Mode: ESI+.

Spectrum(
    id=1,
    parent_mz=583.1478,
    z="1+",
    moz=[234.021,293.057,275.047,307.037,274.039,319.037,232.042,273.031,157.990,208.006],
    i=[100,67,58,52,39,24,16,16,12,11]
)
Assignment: No confident match or formula. Elutes at 1.5 min.

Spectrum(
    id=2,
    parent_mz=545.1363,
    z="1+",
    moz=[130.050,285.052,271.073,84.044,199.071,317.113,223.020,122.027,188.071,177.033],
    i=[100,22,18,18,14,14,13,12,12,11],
    ann=["C5H8NO3+","C15H13N2S2+","C17H9N3O+•","C4H6NO+","C8H11N2O4+","","","C3H8NO2S+","C11H10NO2+",""]
)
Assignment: Ion C21H29N4O9S2+, likely [M+H]+ of C21H28N4O9S2; structure open. Class: Carboxylic acids and derivatives. Elutes at 1.7 min.
Structure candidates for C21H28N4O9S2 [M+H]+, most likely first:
  NC(CSSCC(NC(=O)CCC(NC(=O)Cc1ccccc1)C(=O)O)C(=O)NCC(=O)O)C(=O)O (in silico), p=20%
  something else, p=80%

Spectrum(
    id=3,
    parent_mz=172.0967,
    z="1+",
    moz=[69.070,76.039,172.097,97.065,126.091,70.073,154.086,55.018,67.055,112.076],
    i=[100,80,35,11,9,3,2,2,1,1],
    ann=["C5H9+","C2H6NO2+ loss of C6H8O","C8H14NO3+ (precursor)","C6H9O+ loss of C2H5NO2","C7H12NO+ loss of CH2O2","","","","",""]
)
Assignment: Composition C8H14NO3+; not identified further. Class: Carboxylic acids and derivatives. Elutes at 1.3 min.

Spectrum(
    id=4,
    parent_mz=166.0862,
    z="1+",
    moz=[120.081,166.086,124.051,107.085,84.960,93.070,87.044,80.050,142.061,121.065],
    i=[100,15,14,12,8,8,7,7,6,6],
    ann=["C8H10N+ loss of CH2O2","C9H12NO2+ (precursor)","","C8H11+ loss of CHNO2","","C7H9+ loss of C2H3NO2","C4H7O2+ loss of C5H5N","C5H6N+ loss of C4H6O2","","C8H9O+ loss of CH3NO"]
)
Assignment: Ion C9H12NO2+, likely [M+H]+ of C9H11NO2; structure open. Elutes at 1.7 min.
Structure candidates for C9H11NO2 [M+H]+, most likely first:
  Phenylalanine, NC(Cc1ccccc1)C(=O)O, p=21%
  something else, p=79%

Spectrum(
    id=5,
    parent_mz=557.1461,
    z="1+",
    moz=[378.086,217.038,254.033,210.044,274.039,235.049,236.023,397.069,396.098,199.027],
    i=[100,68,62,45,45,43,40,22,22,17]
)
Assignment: No annotation. Elutes at 1.4 min.

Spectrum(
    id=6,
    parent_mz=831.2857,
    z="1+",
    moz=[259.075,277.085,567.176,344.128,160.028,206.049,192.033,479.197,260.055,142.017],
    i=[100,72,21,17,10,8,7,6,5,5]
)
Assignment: Unknown. Elutes at 1.5 min.

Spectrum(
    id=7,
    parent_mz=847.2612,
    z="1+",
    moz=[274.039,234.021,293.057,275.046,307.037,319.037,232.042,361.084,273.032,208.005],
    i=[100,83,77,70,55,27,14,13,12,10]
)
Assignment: Not annotated. Elutes at 1.5 min.

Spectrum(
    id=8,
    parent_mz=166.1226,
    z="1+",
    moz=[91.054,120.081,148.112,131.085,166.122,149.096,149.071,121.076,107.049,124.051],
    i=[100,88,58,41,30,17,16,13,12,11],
    ann=["C7H7+ loss of C3H9NO","C8H10N+ loss of C2H6O","C10H14N+ loss of H2O","C10H11+ loss of H2O + NH3","C10H16NO+ (precursor)","C10H13O+ loss of NH3","","","C7H7O+ loss of C3H9N",""]
)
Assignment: Composition C10H16NO+; not identified further. Elutes at 1.3 min.

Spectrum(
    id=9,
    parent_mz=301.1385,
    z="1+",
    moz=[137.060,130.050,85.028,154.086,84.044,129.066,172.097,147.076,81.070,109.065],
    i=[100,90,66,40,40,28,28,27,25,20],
    ann=["C8H9O2+","C5H8NO3+","C4H5O2+","C8H12NO2+","C4H6NO+","C5H9N2O2+","C8H14NO3+","C5H11N2O3+","C6H9+","C7H9O+"]
)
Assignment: Ion C13H21N2O6+, likely [M+H]+ of C13H20N2O6; structure open. Class: Carboxylic acids and derivatives. Elutes at 1.3 min.

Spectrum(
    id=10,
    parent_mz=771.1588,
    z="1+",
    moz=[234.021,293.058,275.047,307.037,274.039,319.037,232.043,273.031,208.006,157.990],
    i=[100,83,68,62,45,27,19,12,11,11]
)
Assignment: Unassigned. Elutes at 1.6 min.

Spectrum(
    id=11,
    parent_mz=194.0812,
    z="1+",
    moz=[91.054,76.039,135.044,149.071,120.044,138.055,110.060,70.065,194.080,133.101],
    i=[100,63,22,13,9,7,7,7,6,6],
    ann=["C7H7+","C2H6NO2+","C8H7O2+ loss of C2H5NO","","C7H6NO+ loss of C3H6O2","C7H8NO2+ loss of C3H4O","C6H8NO+ loss of C4H4O2","C4H8N+","C10H12NO3+ (precursor)",""]
)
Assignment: Ion C10H12NO3+, likely [M+H]+ of C10H11NO3; structure open. Elutes at 1.8 min.
Structure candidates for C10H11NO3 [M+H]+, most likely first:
  Phenylacetylglycine, O=C(O)CNC(=O)Cc1ccccc1, p=49%
  something else, p=51%

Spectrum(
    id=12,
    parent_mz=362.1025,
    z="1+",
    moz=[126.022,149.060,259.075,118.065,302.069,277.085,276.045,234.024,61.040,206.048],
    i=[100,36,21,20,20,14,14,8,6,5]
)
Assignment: Not annotated. Elutes at 1.4 min.

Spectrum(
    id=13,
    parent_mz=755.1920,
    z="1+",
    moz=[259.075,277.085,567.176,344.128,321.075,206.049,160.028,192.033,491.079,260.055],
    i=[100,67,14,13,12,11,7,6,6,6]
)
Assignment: No annotation. Elutes at 1.6 min.

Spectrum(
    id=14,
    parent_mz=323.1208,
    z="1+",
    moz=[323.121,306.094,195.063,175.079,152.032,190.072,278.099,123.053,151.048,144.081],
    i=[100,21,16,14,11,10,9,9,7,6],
    ann=["C13H20N2NaO6+ (precursor)","C13H17NNaO6+ loss of NH3","C8H12NaO4+","","C5H7NNaO3+","","C12H17NNaO5+ loss of CH3NO","C4H8N2NaO+","C5H8N2NaO2+","C10H10N+"]
)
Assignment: Ion C13H20N2NaO6+, likely [M+Na]+ of C13H20N2O6; structure open. Class: Carboxylic acids and derivatives. Elutes at 1.3 min.

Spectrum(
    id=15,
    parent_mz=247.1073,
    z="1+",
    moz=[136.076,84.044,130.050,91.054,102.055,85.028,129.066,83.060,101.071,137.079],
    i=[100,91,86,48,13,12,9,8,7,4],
    ann=["C8H10NO+ (*NC(=O)Cc1ccccc1)","C4H6NO+","C5H8NO3+ (*C(CCC(N)=O)C(=O)O)","C7H7+ benzyl/tropylium","C4H8NO2+","C4H5O2+","C5H9N2O2+","C4H7N2+","C4H9N2O+",""]
)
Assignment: Phenylacetylglutamine, NC(=O)CCC(NC(=O)Cc1ccccc1)C(=O)O; C13H16N2O4, [M+H-H2O]+. No standard was run. Class: Carboxylic acids and derivatives. Elutes at 1.6 min.
Structure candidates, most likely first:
  Phenylacetylglutamine, NC(=O)CCC(NC(=O)Cc1ccccc1)C(=O)O as [M+H-H2O]+, p=90%
  Antineoplaston A10, O=C1CCC(NC(=O)Cc2ccccc2)C(=O)N1 as [M+H]+, p=7%
  something else, p=3%

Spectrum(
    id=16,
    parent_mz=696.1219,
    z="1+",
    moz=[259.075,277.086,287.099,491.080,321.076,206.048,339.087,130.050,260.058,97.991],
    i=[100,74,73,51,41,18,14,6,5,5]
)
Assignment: No annotation. Elutes at 1.7 min.

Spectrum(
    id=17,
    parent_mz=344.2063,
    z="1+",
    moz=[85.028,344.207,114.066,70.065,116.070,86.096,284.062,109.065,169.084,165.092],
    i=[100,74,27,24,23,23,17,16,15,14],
    ann=["C4H5O2+","C17H30NO6+ (precursor)","","C4H8N+","C5H10NO2+","C5H12N+","","C7H9O+","","C10H13O2+"]
)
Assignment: Lipid: CAR 10:2;O2 (C17H29NO6, [M+H]+). Elutes at 1.3 min.

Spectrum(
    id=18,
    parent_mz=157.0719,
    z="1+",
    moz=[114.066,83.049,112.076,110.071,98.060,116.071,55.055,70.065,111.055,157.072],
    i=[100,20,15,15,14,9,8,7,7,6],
    ann=["C4H8N3O+ loss of HNCO","","","","","","","C4H8N+ loss of CHN3O2","","C5H9N4O2+ (precursor)"]
)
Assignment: Composition C5H9N4O2+; not identified further. Elutes at 1.6 min.

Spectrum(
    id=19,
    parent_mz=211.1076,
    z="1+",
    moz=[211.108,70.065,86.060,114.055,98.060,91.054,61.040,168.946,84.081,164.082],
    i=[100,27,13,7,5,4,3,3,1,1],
    ann=["C10H15N2O3+ (precursor)","C4H8N+","C4H8NO+","C5H8NO2+ loss of C5H7NO","C5H8NO+","C7H7+","","","C5H10N+",""]
)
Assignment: Composition C10H15N2O3+; not identified further. Class: Carboxylic acids and derivatives. Elutes at 1.7 min.
Structure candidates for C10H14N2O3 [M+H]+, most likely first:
  Cyclic-Pro-hyp, O=C1C2CC(O)CN2C(=O)C2CCCN12, p=28%
  Pelopurin A, O=C1C2CCCN2C(=O)C2(O)CCCN12, p=4%
  O=C1C2C(O)CCN2C(=O)C2CCCN12 (in silico), p=4%
  something else, p=64%

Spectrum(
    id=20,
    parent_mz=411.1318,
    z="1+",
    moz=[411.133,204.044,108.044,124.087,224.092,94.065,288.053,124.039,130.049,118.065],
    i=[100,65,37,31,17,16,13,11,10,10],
    ann=["C17H23N4O6S+ (precursor)","","C6H6NO+","C6H10N3+","C11H14NO4+","C6H8N+","C11H14NO6S+","C6H6NO2+","C5H8NO3+","C8H8N+"]
)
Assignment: Ion C17H23N4O6S+, likely [M+H]+ of C17H22N4O6S; structure open. Class: Benzene and substituted derivatives. Elutes at 1.4 min.
Structure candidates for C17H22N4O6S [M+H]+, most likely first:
  Cc1cc(C)nc(NS(=O)(=O)c2ccc(NC3OCC(O)C(O)C3O)cc2)n1 (in silico), p=22%
  something else, p=78%

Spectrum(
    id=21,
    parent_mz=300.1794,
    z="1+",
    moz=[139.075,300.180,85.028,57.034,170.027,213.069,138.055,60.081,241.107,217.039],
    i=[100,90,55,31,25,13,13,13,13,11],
    ann=["C8H11O2+","C15H26NO5+ (precursor)","C4H5O2+","C3H5O+","","","C7H8NO2+","C3H10N+","C12H17O5+ loss of C3H9N",""]
)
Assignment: Fragments are those of a acylcarnitine. Mass fits CAR 8:2;O, C15H25NO5, as [M+H]+. Only the carbons, unsaturation and extra oxygens of the chain are known. Elutes at 1.7 min.

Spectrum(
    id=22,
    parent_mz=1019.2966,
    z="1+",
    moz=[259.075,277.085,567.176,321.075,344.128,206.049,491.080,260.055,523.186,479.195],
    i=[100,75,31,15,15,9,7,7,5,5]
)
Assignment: Not annotated. Elutes at 1.6 min.

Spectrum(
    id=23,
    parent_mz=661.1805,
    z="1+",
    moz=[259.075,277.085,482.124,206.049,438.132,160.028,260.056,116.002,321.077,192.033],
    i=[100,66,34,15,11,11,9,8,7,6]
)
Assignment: No confident match or formula. Elutes at 1.4 min.

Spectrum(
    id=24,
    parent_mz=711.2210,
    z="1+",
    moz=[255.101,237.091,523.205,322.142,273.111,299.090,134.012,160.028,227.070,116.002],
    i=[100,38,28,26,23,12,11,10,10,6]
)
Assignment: Not annotated. Elutes at 1.8 min.

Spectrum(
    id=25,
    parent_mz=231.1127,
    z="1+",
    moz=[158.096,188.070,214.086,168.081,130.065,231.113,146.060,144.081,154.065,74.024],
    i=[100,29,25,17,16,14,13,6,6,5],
    ann=["C11H12N+ loss of C2H3NO2","C11H10NO2+ loss of C2H5N","C13H12NO2+ loss of NH3","C12H10N+ loss of CH5NO2","C9H8N+ indolylmethyl (quinolinium)","C13H15N2O2+ (precursor)","C9H8NO+ loss of C4H7NO","C10H10N+ loss of C3H5NO2","C11H8N+ loss of C2H7NO2","C2H4NO2+"]
)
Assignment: Tetrahydroharman-3-carboxylic acid, C13H14N2O2, [M+H]+, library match (level 2). SMILES CC1NC(C(=O)O)Cc2c1[nH]c1ccccc21. (Alkaloids and derivatives / Harmala alkaloids). Elutes at 1.8 min.

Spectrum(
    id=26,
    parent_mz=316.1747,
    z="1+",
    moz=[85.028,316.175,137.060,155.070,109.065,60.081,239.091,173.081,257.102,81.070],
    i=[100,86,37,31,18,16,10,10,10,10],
    ann=["C4H5O2+","C15H26NO6+ (precursor)","C8H9O2+","C8H11O3+","C7H9O+","C3H10N+","C12H15O5+ loss of C3H11NO","C8H13O4+","C12H17O6+ loss of C3H9N","C6H9+"]
)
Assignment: Level 3: CAR 8:2;O2 | C15H25NO6 | [M+H]+. The places of the oxygens and of any double bond are not determined. Elutes at 1.4 min.

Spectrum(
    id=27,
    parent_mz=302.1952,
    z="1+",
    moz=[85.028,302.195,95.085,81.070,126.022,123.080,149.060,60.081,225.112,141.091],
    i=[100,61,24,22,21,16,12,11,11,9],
    ann=["C4H5O2+","C15H28NO5+ (precursor)","C7H11+","C6H9+","","C8H11O+","C9H9O2+","C3H10N+","C12H17O4+ loss of C3H11NO","C8H13O2+"]
)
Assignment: [M+H]+ of CAR 8:1;O, C15H27NO5 (rule-based lipid annotation). Elutes at 1.3 min.

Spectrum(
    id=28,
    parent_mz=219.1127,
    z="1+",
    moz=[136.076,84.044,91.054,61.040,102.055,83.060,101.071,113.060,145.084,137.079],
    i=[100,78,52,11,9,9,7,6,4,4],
    ann=["C8H10NO+ loss of C4H5NO","C4H6NO+","C7H7+","","C4H8NO2+","C4H7N2+","C4H9N2O+","C6H9O2+","",""]
)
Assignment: Composition C12H15N2O2+; not identified further. Elutes at 1.5 min.

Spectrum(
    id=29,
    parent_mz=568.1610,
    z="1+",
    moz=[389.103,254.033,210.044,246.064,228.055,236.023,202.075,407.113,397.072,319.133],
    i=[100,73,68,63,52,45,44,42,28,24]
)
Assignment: No confident match or formula. Elutes at 1.3 min.

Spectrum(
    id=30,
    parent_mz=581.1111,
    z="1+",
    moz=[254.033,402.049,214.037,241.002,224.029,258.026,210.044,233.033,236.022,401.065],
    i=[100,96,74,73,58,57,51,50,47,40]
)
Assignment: Unknown. Elutes at 1.3 min.

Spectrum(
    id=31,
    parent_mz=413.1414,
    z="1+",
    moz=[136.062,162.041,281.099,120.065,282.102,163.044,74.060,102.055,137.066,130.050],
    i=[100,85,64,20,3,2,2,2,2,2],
    ann=["C5H6N5+ protonated adenine","C6H4N5O+","C10H13N6O4+ (*n1cnc2c(NC(=O)NC(C(=O)O)C(C)O)ncnc21)","C4H10NO3+ (*NC(C(=O)O)C(C)O)","","","C3H8NO+","C4H8NO2+","",""]
)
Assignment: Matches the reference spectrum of N6-Threonylcarbamoyladenosine. Formula C15H20N6O8, ion [M+H]+, structure CC(O)C(NC(=O)Nc1ncnc2c1ncn2C1OC(CO)C(O)C1O)C(=O)O. Compound class: Nucleosides, nucleotides, and analogues > Purine nucleosides. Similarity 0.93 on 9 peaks. Elutes at 1.6 min.

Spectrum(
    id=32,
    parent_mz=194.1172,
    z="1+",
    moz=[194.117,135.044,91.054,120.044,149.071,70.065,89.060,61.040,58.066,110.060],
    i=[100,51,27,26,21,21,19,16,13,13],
    ann=["C11H16NO2+ (precursor)","C8H7O2+ loss of C3H9N","C7H7+","C7H6NO+ loss of C4H10O","","C4H8N+","","","C3H8N+","C6H8NO+ loss of C5H8O"]
)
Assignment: Composition C11H16NO2+; not identified further. Elutes at 1.7 min.

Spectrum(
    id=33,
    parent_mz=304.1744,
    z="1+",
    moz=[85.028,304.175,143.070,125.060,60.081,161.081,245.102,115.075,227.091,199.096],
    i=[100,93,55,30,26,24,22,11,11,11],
    ann=["C4H5O2+","C14H26NO6+ (precursor)","C7H11O3+","C7H9O2+","C3H10N+","C7H13O4+","C11H17O6+ loss of C3H9N","C6H11O2+","C11H15O5+ loss of C3H11NO","C10H15O4+"]
)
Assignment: Fragments are those of a acylcarnitine. Mass fits CAR 7:1;O2, C14H25NO6, as [M+H]+. The places of the oxygens and of any double bond are not determined. Elutes at 1.3 min.

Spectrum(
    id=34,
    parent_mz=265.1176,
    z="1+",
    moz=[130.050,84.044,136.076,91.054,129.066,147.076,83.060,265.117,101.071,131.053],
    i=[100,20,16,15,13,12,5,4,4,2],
    ann=["C5H8NO3+ (*C(CCC(N)=O)C(=O)O)","C4H6NO+","C8H10NO+ (*NC(=O)Cc1ccccc1)","C7H7+ benzyl/tropylium","C5H9N2O2+","C5H11N2O3+ (*NC(CCC(N)=O)C(=O)O)","C4H7N2+","C13H17N2O4+ (precursor)","C4H9N2O+",""]
)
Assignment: Level 2: Phenylacetylglutamine | C13H16N2O4 | [M+H]+ | NC(=O)CCC(NC(=O)Cc1ccccc1)C(=O)O. (Organic acids and derivatives > Carboxylic acids and derivatives). Elutes at 1.7 min.

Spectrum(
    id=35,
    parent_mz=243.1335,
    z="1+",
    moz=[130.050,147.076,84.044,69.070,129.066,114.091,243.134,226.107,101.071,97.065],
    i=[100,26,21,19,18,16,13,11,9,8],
    ann=["C5H8NO3+","C5H11N2O3+ loss of C6H8O","C4H6NO+","C5H9+","C5H9N2O2+","C6H12NO+","C11H19N2O4+ (precursor)","C11H16NO4+ loss of NH3","C4H9N2O+","C6H9O+"]
)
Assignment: Ion C11H19N2O4+, likely [M+H]+ of C11H18N2O4; structure open. Class: Carboxylic acids and derivatives. Elutes at 1.5 min.

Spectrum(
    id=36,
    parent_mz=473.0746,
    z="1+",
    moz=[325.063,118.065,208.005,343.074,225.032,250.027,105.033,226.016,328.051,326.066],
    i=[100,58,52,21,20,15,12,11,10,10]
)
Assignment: Unknown. Elutes at 1.3 min.

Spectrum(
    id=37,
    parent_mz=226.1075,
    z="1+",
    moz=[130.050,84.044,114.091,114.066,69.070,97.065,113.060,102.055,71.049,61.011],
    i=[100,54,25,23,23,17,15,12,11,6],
    ann=["C5H8NO3+ loss of C6H8O","C4H6NO+","C6H12NO+","","C5H9+","C6H9O+","C6H9O2+","C4H8NO2+","C4H7O+",""]
)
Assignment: Composition C11H16NO4+; not identified further. Class: Carboxylic acids and derivatives. Elutes at 1.7 min.

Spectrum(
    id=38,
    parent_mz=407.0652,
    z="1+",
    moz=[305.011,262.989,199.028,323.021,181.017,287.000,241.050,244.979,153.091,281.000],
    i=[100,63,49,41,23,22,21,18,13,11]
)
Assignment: Not annotated. Elutes at 1.7 min.

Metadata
Source: Homo sapiens
MS platform: Q Exactive
Material: urine
Method: C18 RP-UHPLC, positive mode, Q Exactive
Title: IIN - Seed Urine Data
